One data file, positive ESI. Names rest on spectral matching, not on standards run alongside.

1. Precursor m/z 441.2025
145.029 183 C9H5O2+
149.058 53
177.055 999 C10H9O3+ feruloyl acylium
178.059 67
265.155 456 C14H21N2O3+ from *NCCCCNC(=O)C=Cc1ccc(O)c(OC)c1
266.158 61
291.135 52
441.202 338 C24H29N2O6+ precursor
-> Putatively Diferuloyl putrescine (C24H28N2O6, [M+H]+): c1(O)ccc(C=CC(=O)NCCCCNC(=O)C=Cc2ccc(O)c(OC)c2)cc1OC. Elutes at 208 s.

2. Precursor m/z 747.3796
337.253 49 C24H33O+
355.264 999 C24H35O2+
356.270 314
373.213 41 C26H29O2+
373.274 778 C24H37O3+
374.277 212
375.282 43
391.286 260 C24H39O4+
392.293 61
-> Ion C36H59O16+, likely [M+H]+ of C36H58O16; structure open. Likely class: Steroids and steroid derivatives. Elutes at 232 s.
Candidates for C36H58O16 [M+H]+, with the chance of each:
CC(CCC(=O)O)C1CCC2C3C(O)CC4CC(OC5OC(C(=O)O)C(OC6OC(CO)C(O)C(O)C6O)C(O)C5O)CCC4(C)C3CC(O)C12C (in silico), p=9%
CC(CCC(=O)O)C1CCC2C3C(O)CC4CC(OC5OC(C(=O)O)C(O)C(OC6OC(CO)C(O)C(O)C6O)C5O)CCC4(C)C3CC(O)C12C (in silico), p=7%
not listed, p=84%

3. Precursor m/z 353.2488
81.068 59
131.087 57 C10H11+
142.080 66
143.087 213 C11H11+
145.101 263 C11H13+
149.133 64 C11H17+
159.119 95
169.103 154
173.131 66 C13H17+
183.118 130 C14H15+
184.125 62
185.100 58
199.148 76 C15H19+
207.115 58 C16H15+
227.139 87
235.151 193 C18H19+
243.141 62
245.156 293 C16H21O2+
253.158 72 C18H21O+
271.170 552 C18H23O2+ loss of C6H10
272.166 99
295.147 62
297.186 170 C20H25O2+ loss of C4H8
311.202 96 C21H27O2+ loss of C3H6
317.229 202 C24H29+ loss of 2 H2O
335.235 310 C24H31O+ loss of H2O
336.240 59
353.247 999 C24H33O2+ precursor
-> The ion is C24H33O2+. May be an in-source fragment. Elutes at 255 s.

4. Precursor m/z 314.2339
80.951 24
85.028 373 C4H5O2+
95.018 25
105.034 39 C7H5O+
110.070 23
149.060 465 C9H9O2+
150.063 86
161.130 22
168.035 29
189.177 30
195.018 22
195.058 19
217.100 22
244.026 24
255.159 158 C14H23O4+ loss of C3H9N
256.148 19
263.137 27
268.256 22
274.146 25
309.099 22
309.994 19
311.803 24
312.217 57
314.233 999 C17H32NO4+ precursor
-> The ion is C17H32NO4+. Elutes at 241 s.

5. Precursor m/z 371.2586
95.086 81 C7H11+
121.063 49 C8H9O+
121.098 58
131.084 62
133.099 86
159.114 42
169.102 62 C13H13+
171.117 94 C13H15+
173.137 59
183.115 92 C14H15+
185.161 55
186.955 42
197.132 106 C15H17+
199.150 55 C15H19+
212.164 47
220.026 44
229.159 80 C16H21O+
230.162 42
237.162 84 C18H21+
245.157 118
299.209 53
311.214 47
335.239 120 C24H31O+ loss of 2 H2O
349.011 68
353.246 999 C24H33O2+ loss of H2O
354.250 141
355.268 49
371.259 988 C24H35O3+ precursor
-> The ion is C24H35O3+. Elutes at 217 s.

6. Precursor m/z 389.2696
95.084 73
123.080 43 C8H11O+
133.102 55 C10H13+
159.116 42 C12H15+
175.112 57 C12H15O+
193.122 51 C12H17O2+
195.141 50
199.151 46
211.149 54 C16H19+
245.154 184 C16H21O2+
253.160 40
271.171 129 C18H23O2+
293.189 41 C21H25O+ loss of C3H12O3
317.225 105 C24H29+ loss of H8O4
335.237 452 C24H31O+ loss of 3 H2O
336.242 107
353.249 999 C24H33O2+ loss of 2 H2O
354.253 281
371.261 602 C24H35O3+ loss of H2O
372.263 125
389.270 840 C24H37O4+ precursor
-> The ion is C24H37O4+. Elutes at 255 s.

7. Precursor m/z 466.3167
119.079 61
145.102 107
159.081 66
159.116 66 C12H15+
169.101 95 C13H13+
190.998 65
199.147 90 C15H19+
211.144 83
225.164 65 C17H21+
227.153 64
227.179 72 C17H23+
253.194 62
257.193 60
286.135 83
293.222 62
320.246 71 C16H34NO5+
337.254 404 C24H33O+
338.255 156
397.315 109
412.284 999 C26H38NO3+ loss of 3 H2O
413.288 220
414.293 174
415.320 104
416.328 107
430.295 783 C26H40NO4+ loss of 2 H2O
431.301 227
448.315 95
464.291 80
-> Tentative: glycocholic acid (C26H43NO6, [M+H]+), CC(CCC(=O)NCC(=O)O)C1CCC2C3C(O)CC4CC(O)CCC4(C)C3CC(O)C12C, or a close isomer. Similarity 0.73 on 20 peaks. Elutes at 249 s.

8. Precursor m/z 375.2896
76.999 70
81.068 56
105.034 56 C7H5O+
127.077 100
135.117 150 C10H15+
145.099 89
147.118 96 C11H15+
149.063 98
149.135 96
159.117 93 C12H15+
161.139 54
163.152 174
169.102 93 C13H13+
175.149 78 C13H19+
197.147 59
201.172 145
213.165 80 C16H21+
225.102 56
275.125 67
289.075 59
289.224 119
303.231 59 C20H31O2+ loss of C4H8O
305.249 56 C20H33O2+ loss of C4H6O
339.266 85 C24H35O+ loss of 2 H2O
355.189 76
355.273 65
357.282 999 C24H37O2+ loss of H2O
358.278 139
-> The ion is C24H39O3+. Elutes at 262 s.

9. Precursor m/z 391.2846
133.101 64 C10H13+
145.101 65 C11H13+
147.118 53 C11H15+
159.118 53 C12H15+
199.147 42 C15H19+
207.142 45
213.164 101 C16H21+
337.246 80
353.242 76
355.263 999 C24H35O2+ loss of 2 H2O
356.271 148
371.254 44
373.273 244 C24H37O3+ loss of H2O
374.279 74
389.270 99
391.282 70 C24H39O4+ precursor
-> The ion is C24H39O4+. Elutes at 237 s.

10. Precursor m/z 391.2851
93.068 58
105.067 46
119.086 50 C9H11+
121.103 74
133.099 55
135.118 58 C10H15+
146.107 47
147.119 68
157.104 61
169.099 55
173.131 83
187.146 74 C14H19+
199.150 73 C15H19+
207.142 112
211.149 67 C16H19+
227.181 70 C17H23+
239.183 54
247.167 67 C16H23O2+
261.191 71
313.214 64 C21H29O2+ loss of C3H10O2
337.245 77
355.264 999 C24H35O2+ loss of 2 H2O
356.268 232
357.277 67
371.262 191
373.274 393 C24H37O3+ loss of H2O
374.276 100
389.263 99
-> The ion is C24H39O4+. Elutes at 238 s.

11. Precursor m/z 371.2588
101.058 71 C5H9O2+
121.099 74
134.101 102
135.115 120
145.102 159 C11H13+
157.105 76
159.112 55
169.104 67
173.135 87
194.120 74
197.130 55
198.143 68
210.140 93
211.108 53
211.149 65 C16H19+
213.164 111 C16H21+
225.128 76 C16H17O+
261.167 71
282.187 53
317.227 93 C24H29+ loss of 3 H2O
335.236 387 C24H31O+ loss of 2 H2O
336.244 64
339.016 58
353.248 859 C24H33O2+ loss of H2O
354.251 302
355.262 147
358.010 110
371.260 999 C24H35O3+ precursor
-> The ion is C24H35O3+. May be an in-source fragment. Elutes at 254 s.

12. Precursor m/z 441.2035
145.028 150 C9H5O2+
149.060 54 C9H9O2+ from *C=Cc1ccc(O)c(OC)c1
177.055 999 C10H9O3+ feruloyl acylium
178.058 111
265.155 418 C14H21N2O3+ from *NCCCCNC(=O)C=Cc1ccc(O)c(OC)c1
266.158 62
291.135 63
441.203 384 C24H29N2O6+ precursor
-> Level 2: Diferuloyl putrescine | C24H28N2O6 | [M+H]+ | COc1cc(C=CC(=O)NCCCCNC(=O)C=Cc2ccc(O)c(OC)c2)ccc1O. Elutes at 209 s.

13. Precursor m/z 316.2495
84.926 23
85.027 503 C4H5O2+
105.034 60 C7H5O+
144.103 45 C7H14NO2+
149.059 192 C9H9O2+
155.144 54 C10H19O+
173.151 25
256.101 20
257.177 94 C14H25O4+ loss of C3H9N
294.108 22
316.250 999 C17H34NO4+ precursor
-> The ion is C17H34NO4+. Likely class: Fatty Acyls. Elutes at 261 s.

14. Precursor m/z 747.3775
123.116 61 C9H15+
164.965 41 C3HO8+
185.136 41
207.138 58 C13H19O2+
213.174 57
337.252 74 C24H33O+
355.264 766 C24H35O2+
356.268 264
373.193 49 C29H25+
373.274 999 C24H37O3+
374.277 377
391.282 206 C24H39O4+
663.611 41
747.368 48
-> Ion C36H59O16+, likely [M+H]+ of C36H58O16; structure open. Elutes at 233 s.
Candidates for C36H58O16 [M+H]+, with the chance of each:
CC(CCC(=O)O)C1CCC2C3C(O)CC4CC(OC5OC(C(=O)O)C(OC6OC(CO)C(O)C(O)C6O)C(O)C5O)CCC4(C)C3CC(O)C12C (in silico), p=9%
CC(CCC(=O)O)C1CCC2C3C(O)CC4CC(OC5OC(C(=O)O)C(O)C(OC6OC(CO)C(O)C(O)C6O)C5O)CCC4(C)C3CC(O)C12C (in silico), p=7%
not listed, p=84%

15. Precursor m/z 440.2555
119.050 39 C8H7O+
147.044 284 C9H7O2+
148.048 32
149.059 12 C9H9O2+
204.103 13 C12H14NO2+
205.136 16 C12H17N2O+
206.118 272 C12H16NO2+
207.123 32
218.117 14 C13H16NO2+
223.145 32 C12H19N2O2+
276.207 22 C16H26N3O+
277.193 66
278.196 17
292.207 20 C21H26N+
294.219 274 C16H28N3O2+
295.221 48
369.184 21
423.227 29 C25H31N2O4+ loss of NH3
438.238 28
440.255 999 C25H34N3O4+ precursor
-> The ion is C25H34N3O4+. Elutes at 162 s.

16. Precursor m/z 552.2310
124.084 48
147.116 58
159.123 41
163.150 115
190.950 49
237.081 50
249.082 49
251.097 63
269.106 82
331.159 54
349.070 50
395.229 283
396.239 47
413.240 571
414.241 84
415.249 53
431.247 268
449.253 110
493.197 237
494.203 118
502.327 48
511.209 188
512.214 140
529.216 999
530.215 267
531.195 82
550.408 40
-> No confident match or formula. Elutes at 261 s.

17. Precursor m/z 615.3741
129.090 121 C7H13O2+
177.115 60
213.166 104 C16H21+
239.179 87 C18H23+
257.190 108 C18H25O+
279.206 68
349.286 84
350.293 115
367.305 187
385.309 999 C26H41O2+
386.315 215
399.321 63
403.321 420 C26H43O3+
404.329 219
421.327 93
440.348 91
515.212 63
543.331 82 C32H47O7+ loss of H8O4
561.349 158 C32H49O8+ loss of 3 H2O
562.339 90
571.250 69
571.279 61
579.362 158
580.357 80
589.259 118
589.289 71
590.282 61
591.310 63
-> Ion C32H55O11+, likely [M+H]+ of C32H54O11; structure open. Likely class: Steroids and steroid derivatives. Elutes at 247 s.

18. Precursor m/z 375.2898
93.073 97
95.084 64 C7H11+
99.078 67
108.089 75
133.100 70 C10H13+
136.120 75
140.994 67
149.057 92
149.138 273
157.102 78 C12H13+
161.130 142
163.120 67
173.134 178 C13H17+
176.152 103
214.997 86
243.108 70
247.176 81
257.222 75
321.267 72
326.661 89
339.242 70
341.020 92
343.111 70
357.281 999 C24H37O2+ loss of H2O
358.284 150
371.002 70
373.269 81
375.286 67 C24H39O3+ precursor
-> The ion is C24H39O3+. Elutes at 263 s.
Candidates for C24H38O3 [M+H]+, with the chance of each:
CC(CCC(=O)O)C1CCC2C3CC(=O)C4CCCCC4(C)C3CCC12C, p=6%
CC(CCC(=O)O)C1CCC2C3C(=O)CC4CCCCC4(C)C3CCC12C, p=6%
not listed, p=88%

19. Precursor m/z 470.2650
145.031 108
147.041 129 C4H7N2O4+
149.062 71
177.055 485 C10H9O3+
178.058 93
184.117 45
206.119 195 C12H16NO2+
207.124 49
236.127 80 C13H18NO3+
237.137 46 C16H17N2+
243.131 64
253.152 49 C13H21N2O3+
260.163 38
275.183 50 C14H27O5+
277.192 44 C16H25N2O2+
292.197 90
294.217 159 C16H28N3O2+
295.225 45
307.200 44 C17H27N2O3+
322.212 61 C17H28N3O3+
324.233 72 C22H30NO+
325.230 56 C21H29N2O+
339.170 126 C20H23N2O3+
340.165 46 C19H22N3O3+
341.167 39 C23H21N2O+
381.933 39
468.250 310
470.267 999 C26H36N3O5+ precursor
-> Ion C26H36N3O5+, likely [M+H]+ of C26H35N3O5; structure open. Elutes at 166 s.

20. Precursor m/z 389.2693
147.119 42
157.101 66 C12H13+
175.111 48 C12H15O+
193.124 71 C12H17O2+
195.139 68 C12H19O2+
197.131 64 C15H17+
199.149 53 C15H19+
245.153 110 C16H21O2+
246.157 45
271.170 121 C18H23O2+
285.185 40 C19H25O2+
311.198 41 C21H27O2+ loss of C3H10O2
317.226 95 C24H29+ loss of H8O4
335.237 370 C24H31O+ loss of 3 H2O
336.242 118
353.248 999 C24H33O2+ loss of 2 H2O
354.253 189
371.259 522 C24H35O3+ loss of H2O
372.262 104
389.270 674 C24H37O4+ precursor
-> The ion is C24H37O4+. Elutes at 254 s.

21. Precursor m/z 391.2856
106.075 95
117.065 92
121.102 89 C9H13+
145.094 82
148.122 105
160.115 95
173.128 95
183.969 105
185.127 85
195.138 164 C12H19O2+
198.139 85
221.149 102
224.122 102
232.183 125
257.186 95
303.120 108
305.372 89
324.968 99
327.278 131
337.263 99
353.254 131
355.229 89
355.266 999 C24H35O2+ loss of 2 H2O
356.280 214
373.275 286 C24H37O3+ loss of H2O
375.168 128
389.244 118
389.308 223
-> The ion is C24H39O4+. Elutes at 266 s.

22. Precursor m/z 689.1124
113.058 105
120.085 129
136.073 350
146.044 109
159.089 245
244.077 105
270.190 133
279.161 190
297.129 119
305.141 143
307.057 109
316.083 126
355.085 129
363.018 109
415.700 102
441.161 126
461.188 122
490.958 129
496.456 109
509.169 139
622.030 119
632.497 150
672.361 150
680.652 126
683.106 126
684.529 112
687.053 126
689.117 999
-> No annotation. Elutes at 213 s.

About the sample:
Organism: Homo sapiens
Acquired on: impact
Preparation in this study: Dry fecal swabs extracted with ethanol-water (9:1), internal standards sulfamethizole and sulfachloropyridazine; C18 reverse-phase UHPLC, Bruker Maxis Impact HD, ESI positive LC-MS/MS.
Extract: ethanol-water (9:1)
Method: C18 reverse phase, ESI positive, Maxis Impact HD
Clinical group: healthy
Material: feces
Time: day 2
Dataset: Malawi Legume Study
Keywords: Stool, metabolomics
Accession: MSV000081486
